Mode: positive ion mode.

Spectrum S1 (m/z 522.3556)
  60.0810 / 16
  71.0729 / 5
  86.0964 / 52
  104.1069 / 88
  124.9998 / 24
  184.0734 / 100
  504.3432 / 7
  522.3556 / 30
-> Level 3: LPC 18:1 | C26H52NO7P | [M+H]+. Double-bond position and branching are not determined. RT 7.7 min.
Peak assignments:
  60.0810 C3H10N+
  86.0964 C5H12N+
  104.1069 C5H14NO+
  124.9998 C2H6O4P+
  184.0734 C5H15NO4P+
  504.3432 C26H51NO6P+ (loss of H2O)
  522.3556 precursor

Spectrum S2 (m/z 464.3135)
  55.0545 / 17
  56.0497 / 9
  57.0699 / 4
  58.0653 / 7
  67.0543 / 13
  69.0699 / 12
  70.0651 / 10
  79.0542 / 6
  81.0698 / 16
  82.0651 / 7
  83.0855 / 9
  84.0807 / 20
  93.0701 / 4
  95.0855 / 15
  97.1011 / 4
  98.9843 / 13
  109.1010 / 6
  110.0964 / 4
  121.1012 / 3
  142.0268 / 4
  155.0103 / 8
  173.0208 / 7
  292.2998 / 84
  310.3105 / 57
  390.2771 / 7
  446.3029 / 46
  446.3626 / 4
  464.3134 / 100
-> Likely formula C23H46NO6P ([M+H]+, ion C23H47NO6P+). Likely class: Glycerophospholipids. Confidence 0.96. RT 7.9 min.
Peak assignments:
  55.0545 C4H7+
  56.0497 C3H6N+
  57.0699 C4H9+
  58.0653 C3H8N+
  67.0543 C5H7+
  69.0699 C5H9+
  70.0651 C4H8N+
  79.0542 C6H7+
  81.0698 C6H9+
  82.0651 C5H8N+
  83.0855 C6H11+
  84.0807 C5H10N+
  93.0701 C7H9+
  95.0855 C7H11+
  97.1011 C7H13+
  98.9843 H4O4P+
  109.1010 C8H13+
  110.0964 C7H12N+
  142.0268 C2H9NO4P+
  155.0103 C3H8O5P+
  173.0208 C3H10O6P+
  292.2998 C20H38N+
  310.3105 C20H40NO+
  390.2771 C20H41NO4P+ (loss of C3H6O2)
  446.3029 C23H45NO5P+ (loss of H2O)
  464.3134 precursor
Ranked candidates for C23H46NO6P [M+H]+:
  CCCCCC=CCC=CCCCCCCCCNCCOP(=O)(O)OCC(O)CO (in silico) (13%)
  something else (87%)

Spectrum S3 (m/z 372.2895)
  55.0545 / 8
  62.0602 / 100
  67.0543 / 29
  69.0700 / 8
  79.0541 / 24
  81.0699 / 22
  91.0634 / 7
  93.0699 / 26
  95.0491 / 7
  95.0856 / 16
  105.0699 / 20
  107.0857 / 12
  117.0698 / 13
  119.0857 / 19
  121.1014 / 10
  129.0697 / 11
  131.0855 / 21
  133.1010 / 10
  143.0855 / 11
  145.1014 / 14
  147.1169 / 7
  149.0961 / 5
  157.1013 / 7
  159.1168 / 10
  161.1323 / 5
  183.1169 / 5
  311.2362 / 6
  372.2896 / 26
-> Fragments are those of a N-acylethanolamine. Mass fits NAE 22:6, C24H37NO2, as [M+H]+. RT 7.9 min.
Peak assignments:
  55.0545 C4H7+
  62.0602 C2H8NO+
  67.0543 C5H7+
  69.0700 C5H9+
  79.0541 C6H7+
  81.0699 C6H9+
  93.0699 C7H9+
  95.0491 C6H7O+
  95.0856 C7H11+
  105.0699 C8H9+
  107.0857 C8H11+
  117.0698 C9H9+
  119.0857 C9H11+
  121.1014 C9H13+
  129.0697 C10H9+
  131.0855 C10H11+
  133.1010 C10H13+
  143.0855 C11H11+
  145.1014 C11H13+
  147.1169 C11H15+
  149.0961 C10H13O+
  157.1013 C12H13+
  159.1168 C12H15+
  161.1323 C12H17+
  183.1169 C14H15+
  311.2362 C22H31O+ (loss of C2H7NO)
  372.2896 precursor

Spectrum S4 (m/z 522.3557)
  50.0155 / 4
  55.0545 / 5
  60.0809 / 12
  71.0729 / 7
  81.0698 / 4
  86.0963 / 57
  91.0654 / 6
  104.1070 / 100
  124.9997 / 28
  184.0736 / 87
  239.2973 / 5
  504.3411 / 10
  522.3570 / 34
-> LPC 18:1, C26H52NO7P, [M+H]+; lysophosphatidylcholine by its class-specific fragments. RT 8.2 min.
Peak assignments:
  55.0545 C4H7+
  60.0809 C3H10N+
  86.0963 C5H12N+
  104.1070 C5H14NO+
  124.9997 C2H6O4P+
  184.0736 C5H15NO4P+
  522.3570 precursor

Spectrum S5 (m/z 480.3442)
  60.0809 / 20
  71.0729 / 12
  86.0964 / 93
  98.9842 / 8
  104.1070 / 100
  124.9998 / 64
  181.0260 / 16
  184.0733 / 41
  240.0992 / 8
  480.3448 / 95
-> Composition C24H51NO6P+; not identified further. Likely class: Glycerophospholipids. Confidence 1.00. RT 7.7 min.
Peak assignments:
  60.0809 C3H10N+
  86.0964 C5H12N+
  98.9842 H4O4P+
  104.1070 C5H14NO+
  124.9998 C2H6O4P+
  181.0260 C5H10O5P+
  184.0733 C5H15NO4P+
  240.0992 C8H19NO5P+
  480.3448 precursor

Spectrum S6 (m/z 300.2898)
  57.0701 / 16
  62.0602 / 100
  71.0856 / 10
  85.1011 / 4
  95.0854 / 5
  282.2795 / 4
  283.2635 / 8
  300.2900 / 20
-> Putatively Palmitoylethanolamide (C18H37NO2, [M+H]+): N(CCO)C(=O)CCCCCCCCCCCCCCC Shorthand NAE 16:0. Chain, branch and double-bond positions are not determined. Class: Organic acids and derivatives / Carboximidic acids and derivatives. RT 8.3 min.
Peak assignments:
  57.0701 C4H9+
  62.0602 C2H8NO+
  71.0856 C5H11+
  85.1011 C6H13+
  95.0854 C7H11+
  282.2795 C18H36NO+ (loss of H2O)
  283.2635 C18H35O2+ (loss of NH3)
  300.2900 precursor

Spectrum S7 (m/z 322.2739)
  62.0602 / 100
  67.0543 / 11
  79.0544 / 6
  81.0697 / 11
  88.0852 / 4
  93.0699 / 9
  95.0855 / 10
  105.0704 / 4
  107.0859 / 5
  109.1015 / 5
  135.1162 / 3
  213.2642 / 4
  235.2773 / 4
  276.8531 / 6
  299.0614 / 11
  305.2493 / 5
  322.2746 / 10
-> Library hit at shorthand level: NAE 18:3 | C20H35NO2 | [M+H]+. The chain is known only by its carbons and double bonds. Compound class: N-acylethanolamine. RT 7.6 min.
Peak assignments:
  62.0602 C2H8NO+
  67.0543 C5H7+
  79.0544 C6H7+
  81.0697 C6H9+
  93.0699 C7H9+
  95.0855 C7H11+
  107.0859 C8H11+
  109.1015 C8H13+
  135.1162 C10H15+
  322.2746 precursor

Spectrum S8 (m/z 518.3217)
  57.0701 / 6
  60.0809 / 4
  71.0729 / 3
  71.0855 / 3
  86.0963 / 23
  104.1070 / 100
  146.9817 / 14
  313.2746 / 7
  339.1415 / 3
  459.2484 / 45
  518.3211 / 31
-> C24H50NO7P, seen as [M+Na]+: LPC 16:0. Class: lysophosphatidylcholine. RT 7.5 min.
Peak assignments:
  57.0701 C4H9+
  60.0809 C3H10N+
  71.0855 C5H11+
  86.0963 C5H12N+
  104.1070 C5H14NO+
  146.9817 C2H5NaO4P+
  313.2746 C19H37O3+
  459.2484 C21H41NaO7P+ (loss of C3H9N)
  518.3211 precursor

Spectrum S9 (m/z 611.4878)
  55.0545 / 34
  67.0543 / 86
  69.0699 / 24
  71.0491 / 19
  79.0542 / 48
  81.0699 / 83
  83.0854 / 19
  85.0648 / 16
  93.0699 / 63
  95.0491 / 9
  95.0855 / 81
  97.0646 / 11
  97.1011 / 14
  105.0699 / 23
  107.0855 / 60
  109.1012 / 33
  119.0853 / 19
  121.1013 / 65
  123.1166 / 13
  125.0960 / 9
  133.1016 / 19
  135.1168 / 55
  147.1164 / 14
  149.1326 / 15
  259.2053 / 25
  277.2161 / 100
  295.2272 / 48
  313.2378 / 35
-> Ion formula probably C36H67O7+. Confidence 0.77. RT 8.3 min.
Peak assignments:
  55.0545 C4H7+
  67.0543 C5H7+
  69.0699 C5H9+
  71.0491 C4H7O+
  79.0542 C6H7+
  81.0699 C6H9+
  83.0854 C6H11+
  85.0648 C5H9O+
  93.0699 C7H9+
  95.0491 C6H7O+
  95.0855 C7H11+
  97.0646 C6H9O+
  97.1011 C7H13+
  105.0699 C8H9+
  107.0855 C8H11+
  109.1012 C8H13+
  119.0853 C9H11+
  121.1013 C9H13+
  123.1166 C9H15+
  125.0960 C8H13O+
  133.1016 C10H13+
  135.1168 C10H15+
  147.1164 C11H15+
  149.1326 C11H17+
  259.2053 C18H27O+
  277.2161 C18H29O2+
  295.2272 C18H31O3+
  313.2378 C18H33O4+
Ranked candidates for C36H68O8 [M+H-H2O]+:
  CCCCCC=CCC(O)C(O)CCCCCCCC(=O)OC(CCCCCCCC(=O)O)C(O)CCCCCCCCO (in silico) (7%)
  CCCCCC=CCC(O)C(O)CCCCCCCC(=O)OC(CCCCCCCC(=O)O)C(O)CC(O)CCCCCC (in silico) (6%)
  something else (87%)

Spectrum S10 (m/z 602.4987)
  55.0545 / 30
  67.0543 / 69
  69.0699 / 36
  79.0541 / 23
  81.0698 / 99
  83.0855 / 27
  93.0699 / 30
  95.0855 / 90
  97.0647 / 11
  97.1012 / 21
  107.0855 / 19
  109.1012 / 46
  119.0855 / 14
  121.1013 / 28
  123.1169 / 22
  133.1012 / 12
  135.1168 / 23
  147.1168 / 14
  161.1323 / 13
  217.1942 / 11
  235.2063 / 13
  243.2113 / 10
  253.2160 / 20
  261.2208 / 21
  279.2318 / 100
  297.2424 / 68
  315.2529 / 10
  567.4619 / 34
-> Composition C34H68NO7+; not identified further. Confidence 0.94. RT 7.8 min.
Peak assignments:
  55.0545 C4H7+
  67.0543 C5H7+
  69.0699 C5H9+
  79.0541 C6H7+
  81.0698 C6H9+
  83.0855 C6H11+
  93.0699 C7H9+
  95.0855 C7H11+
  97.0647 C6H9O+
  97.1012 C7H13+
  107.0855 C8H11+
  109.1012 C8H13+
  119.0855 C9H11+
  121.1013 C9H13+
  123.1169 C9H15+
  133.1012 C10H13+
  135.1168 C10H15+
  147.1168 C11H15+
  161.1323 C12H17+
  217.1942 C16H25+
  235.2063 C16H27O+
  243.2113 C18H27+
  253.2160 C16H29O2+
  261.2208 C18H29O+
  279.2318 C18H31O2+
  297.2424 C18H33O3+
  315.2529 C18H35O4+
  567.4619 C34H63O6+ (loss of H2O + NH3)

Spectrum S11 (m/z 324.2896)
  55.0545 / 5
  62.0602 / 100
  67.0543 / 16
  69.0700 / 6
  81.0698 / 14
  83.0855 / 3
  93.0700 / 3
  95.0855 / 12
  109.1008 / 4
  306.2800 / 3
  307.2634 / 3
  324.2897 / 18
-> [M+H]+ of NAE 18:2, C20H37NO2. Confidence 0.99. RT 8.0 min.
Peak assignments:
  55.0545 C4H7+
  62.0602 C2H8NO+
  67.0543 C5H7+
  69.0700 C5H9+
  81.0698 C6H9+
  95.0855 C7H11+
  324.2897 precursor

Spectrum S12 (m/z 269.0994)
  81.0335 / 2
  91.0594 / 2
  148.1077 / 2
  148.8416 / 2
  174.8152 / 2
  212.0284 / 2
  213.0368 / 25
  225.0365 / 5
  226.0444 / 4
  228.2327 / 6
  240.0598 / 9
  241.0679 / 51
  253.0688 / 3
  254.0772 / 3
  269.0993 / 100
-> 2,4-Diethyl-thioxanthen-9-one, CCc1cc(CC)c2sc3ccccc3c(=O)c2c1; C17H16OS, [M+H]+. No standard was run. Likely class: Benzothiophenes. Confidence 0.95. RT 8.2 min.
Peak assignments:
  213.0368 C13H9OS+ (loss of C4H8)
  225.0365 C14H9OS+ (loss of C3H8)
  240.0598 C15H12OS+•
  241.0679 C15H13OS+ (loss of C2H4)
  253.0688 C16H13OS+ (loss of CH4)
  269.0993 precursor
Ranked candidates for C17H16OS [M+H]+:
  2,4-Diethyl-thioxanthen-9-one, CCc1cc(CC)c2sc3ccccc3c(=O)c2c1 (95%)
  something else (5%)

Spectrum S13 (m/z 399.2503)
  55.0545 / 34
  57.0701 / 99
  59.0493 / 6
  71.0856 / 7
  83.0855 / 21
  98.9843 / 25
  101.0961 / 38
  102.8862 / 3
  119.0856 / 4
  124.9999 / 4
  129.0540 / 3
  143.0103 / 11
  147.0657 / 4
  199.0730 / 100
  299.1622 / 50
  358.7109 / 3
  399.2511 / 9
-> Tri(butoxyethyl)phosphate, CCCCOCCOP(=O)(OCCOCCCC)OCCOCCCC; C18H39O7P, [M+H]+. No standard was run. Likely class: Organic phosphoric acids and derivatives. Confidence 0.97. RT 7.6 min.
Peak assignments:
  55.0545 C4H7+
  57.0701 C4H9+
  59.0493 C3H7O+
  71.0856 C5H11+
  83.0855 C6H11+
  98.9843 H4O4P+
  101.0961 C6H13O+
  119.0856 C9H11+
  143.0103 C2H8O5P+
  199.0730 C6H16O5P+
  299.1622 C12H28O6P+
  399.2511 precursor
Ranked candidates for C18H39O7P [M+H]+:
  Tri(butoxyethyl)phosphate, CCCCOCCOP(=O)(OCCOCCCC)OCCOCCCC (97%)
  something else (3%)

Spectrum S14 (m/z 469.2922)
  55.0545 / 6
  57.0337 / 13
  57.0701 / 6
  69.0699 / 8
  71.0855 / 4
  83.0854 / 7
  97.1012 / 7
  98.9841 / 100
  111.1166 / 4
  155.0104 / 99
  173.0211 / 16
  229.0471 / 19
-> [M+H]+ of LPG O-16:1, C22H45O8P. Confidence 0.93. RT 7.6 min.
Peak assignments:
  55.0545 C4H7+
  57.0337 C3H5O+
  57.0701 C4H9+
  69.0699 C5H9+
  71.0855 C5H11+
  83.0854 C6H11+
  97.1012 C7H13+
  98.9841 H4O4P+
  155.0104 C3H8O5P+
  173.0211 C3H10O6P+
  229.0471 C6H14O7P+

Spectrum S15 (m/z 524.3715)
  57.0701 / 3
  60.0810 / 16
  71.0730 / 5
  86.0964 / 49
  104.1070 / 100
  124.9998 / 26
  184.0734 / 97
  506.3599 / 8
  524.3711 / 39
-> Fragments are those of a lysophosphatidylcholine. Mass fits LPC 18:0, C26H54NO7P, as [M+H]+. The spectrum gives chain length, not branching or attachment site. RT 8.1 min.
Peak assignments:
  60.0810 C3H10N+
  86.0964 C5H12N+
  104.1070 C5H14NO+
  124.9998 C2H6O4P+
  184.0734 C5H15NO4P+
  506.3599 C26H53NO6P+ (loss of H2O)
  524.3711 precursor

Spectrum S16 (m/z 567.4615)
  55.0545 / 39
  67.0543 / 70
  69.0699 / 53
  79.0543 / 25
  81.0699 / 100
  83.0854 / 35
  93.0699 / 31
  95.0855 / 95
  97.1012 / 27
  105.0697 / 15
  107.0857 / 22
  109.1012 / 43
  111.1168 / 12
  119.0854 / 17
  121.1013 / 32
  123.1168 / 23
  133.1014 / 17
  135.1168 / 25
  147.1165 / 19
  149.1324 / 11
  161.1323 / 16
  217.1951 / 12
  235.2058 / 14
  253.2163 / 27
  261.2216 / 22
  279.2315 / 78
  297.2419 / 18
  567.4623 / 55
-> Ion formula probably C34H63O6+. Confidence 0.53. RT 7.8 min.
Peak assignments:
  55.0545 C4H7+
  67.0543 C5H7+
  69.0699 C5H9+
  79.0543 C6H7+
  81.0699 C6H9+
  83.0854 C6H11+
  93.0699 C7H9+
  95.0855 C7H11+
  97.1012 C7H13+
  105.0697 C8H9+
  107.0857 C8H11+
  109.1012 C8H13+
  111.1168 C8H15+
  119.0854 C9H11+
  121.1013 C9H13+
  123.1168 C9H15+
  133.1014 C10H13+
  135.1168 C10H15+
  147.1165 C11H15+
  149.1324 C11H17+
  161.1323 C12H17+
  217.1951 C16H25+
  235.2058 C16H27O+
  253.2163 C16H29O2+
  261.2216 C18H29O+
  279.2315 C18H31O2+
  297.2419 C18H33O3+
  567.4623 precursor

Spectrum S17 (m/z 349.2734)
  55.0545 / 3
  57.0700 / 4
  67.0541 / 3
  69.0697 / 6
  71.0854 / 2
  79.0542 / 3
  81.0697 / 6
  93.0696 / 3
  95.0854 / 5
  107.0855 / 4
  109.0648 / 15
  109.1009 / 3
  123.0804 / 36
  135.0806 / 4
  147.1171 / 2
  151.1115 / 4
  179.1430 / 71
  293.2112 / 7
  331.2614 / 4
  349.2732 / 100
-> Composition C22H37O3+; not identified further. Likely class: Fatty Acyls. Confidence 1.00. RT 7.8 min.
Peak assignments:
  55.0545 C4H7+
  57.0700 C4H9+
  67.0541 C5H7+
  69.0697 C5H9+
  81.0697 C6H9+
  93.0696 C7H9+
  95.0854 C7H11+
  107.0855 C8H11+
  109.0648 C7H9O+
  109.1009 C8H13+
  123.0804 C8H11O+
  135.0806 C9H11O+
  151.1115 C10H15O+
  179.1430 C12H19O+
  293.2112 C18H29O3+ (loss of C4H8)
  349.2732 precursor

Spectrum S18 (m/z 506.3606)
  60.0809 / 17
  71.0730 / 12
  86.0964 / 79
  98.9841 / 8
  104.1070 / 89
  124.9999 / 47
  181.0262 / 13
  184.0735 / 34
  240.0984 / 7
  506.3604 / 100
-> Likely formula C26H52NO6P ([M+H]+, ion C26H53NO6P+). Likely class: Glycerophospholipids. Confidence 0.94. RT 7.9 min.
Peak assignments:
  60.0809 C3H10N+
  86.0964 C5H12N+
  98.9841 H4O4P+
  104.1070 C5H14NO+
  124.9999 C2H6O4P+
  181.0262 C5H10O5P+
  184.0735 C5H15NO4P+
  506.3604 precursor

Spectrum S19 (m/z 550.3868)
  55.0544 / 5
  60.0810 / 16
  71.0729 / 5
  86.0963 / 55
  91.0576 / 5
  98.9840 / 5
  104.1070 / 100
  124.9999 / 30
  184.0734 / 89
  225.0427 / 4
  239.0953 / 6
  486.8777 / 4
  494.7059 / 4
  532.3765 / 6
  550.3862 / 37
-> lysophosphatidylcholine; LPC 20:1; C28H56NO7P; [M+H]+. The chain is known only by its carbons and double bonds. RT 8.2 min.
Peak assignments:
  55.0544 C4H7+
  60.0810 C3H10N+
  86.0963 C5H12N+
  98.9840 H4O4P+
  104.1070 C5H14NO+
  124.9999 C2H6O4P+
  184.0734 C5H15NO4P+
  532.3765 C28H55NO6P+ (loss of H2O)
  550.3862 precursor

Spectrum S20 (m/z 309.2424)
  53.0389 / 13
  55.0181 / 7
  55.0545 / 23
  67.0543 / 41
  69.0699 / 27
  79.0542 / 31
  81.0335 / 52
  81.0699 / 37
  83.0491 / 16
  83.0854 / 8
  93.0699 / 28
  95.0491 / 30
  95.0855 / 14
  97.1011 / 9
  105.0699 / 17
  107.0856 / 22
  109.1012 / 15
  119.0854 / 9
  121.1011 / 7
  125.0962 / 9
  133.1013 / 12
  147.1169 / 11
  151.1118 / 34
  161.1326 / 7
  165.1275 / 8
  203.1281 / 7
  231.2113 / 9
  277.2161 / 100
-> Composition C19H33O3+; not identified further. Likely class: Fatty Acyls. Confidence 1.00. RT 8.2 min.
Peak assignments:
  53.0389 C4H5+
  55.0181 C3H3O+
  55.0545 C4H7+
  67.0543 C5H7+
  69.0699 C5H9+
  79.0542 C6H7+
  81.0335 C5H5O+
  81.0699 C6H9+
  83.0491 C5H7O+
  83.0854 C6H11+
  93.0699 C7H9+
  95.0491 C6H7O+
  95.0855 C7H11+
  97.1011 C7H13+
  105.0699 C8H9+
  107.0856 C8H11+
  109.1012 C8H13+
  119.0854 C9H11+
  121.1011 C9H13+
  125.0962 C8H13O+
  133.1013 C10H13+
  147.1169 C11H15+
  151.1118 C10H15O+
  161.1326 C12H17+
  165.1275 C11H17O+
  231.2113 C17H27+ (loss of C2H6O3)
  277.2161 C18H29O2+ (loss of CH4O)

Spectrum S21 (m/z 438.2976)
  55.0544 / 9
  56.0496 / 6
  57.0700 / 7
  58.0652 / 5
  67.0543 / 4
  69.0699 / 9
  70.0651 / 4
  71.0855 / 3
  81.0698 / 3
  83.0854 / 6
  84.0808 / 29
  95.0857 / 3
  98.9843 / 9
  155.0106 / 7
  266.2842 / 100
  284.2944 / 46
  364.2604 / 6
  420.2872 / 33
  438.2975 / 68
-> [M+H]+ of C21H44NO6P. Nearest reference: LPE O-16:1; the fit is partial. Compound class: ether lysophosphatidylethanolamine. RT 7.7 min.
Peak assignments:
  81.0698 C6H9+
  83.0854 C6H11+
  84.0808 C5H10N+
  95.0857 C7H11+
  98.9843 H4O4P+
  155.0106 C3H8O5P+
  266.2842 C18H36N+
  284.2944 C18H38NO+
  364.2604 C18H39NO4P+ (loss of C3H6O2)
  420.2872 C21H43NO5P+ (loss of H2O)
  438.2975 precursor

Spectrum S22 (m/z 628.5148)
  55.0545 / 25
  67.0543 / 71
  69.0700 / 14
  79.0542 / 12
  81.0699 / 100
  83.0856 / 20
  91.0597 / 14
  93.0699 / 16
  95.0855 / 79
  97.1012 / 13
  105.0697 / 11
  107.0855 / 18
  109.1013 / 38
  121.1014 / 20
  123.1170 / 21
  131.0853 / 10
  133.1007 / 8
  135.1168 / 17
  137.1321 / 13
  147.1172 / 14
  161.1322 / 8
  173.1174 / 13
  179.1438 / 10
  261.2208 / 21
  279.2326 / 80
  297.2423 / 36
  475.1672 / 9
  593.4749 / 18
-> Likely formula C36H66O7 ([M+NH4]+, ion C36H70NO7+). Confidence 0.95. RT 8.1 min.
Peak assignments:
  55.0545 C4H7+
  67.0543 C5H7+
  69.0700 C5H9+
  79.0542 C6H7+
  81.0699 C6H9+
  83.0856 C6H11+
  93.0699 C7H9+
  95.0855 C7H11+
  97.1012 C7H13+
  105.0697 C8H9+
  107.0855 C8H11+
  109.1013 C8H13+
  121.1014 C9H13+
  123.1170 C9H15+
  131.0853 C10H11+
  133.1007 C10H13+
  135.1168 C10H15+
  137.1321 C10H17+
  147.1172 C11H15+
  161.1322 C12H17+
  173.1174 C9H17O3+
  179.1438 C12H19O+
  261.2208 C18H29O+
  279.2326 C18H31O2+
  297.2423 C18H33O3+

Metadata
Organism or sample type: Mus musculus
Mass spectrometer: Q Exactive
Genotype: heterozygous Baat knockout
Material: feces
Extract: 70% methanol
Study: BAAT knockout mouse metabolome
Repository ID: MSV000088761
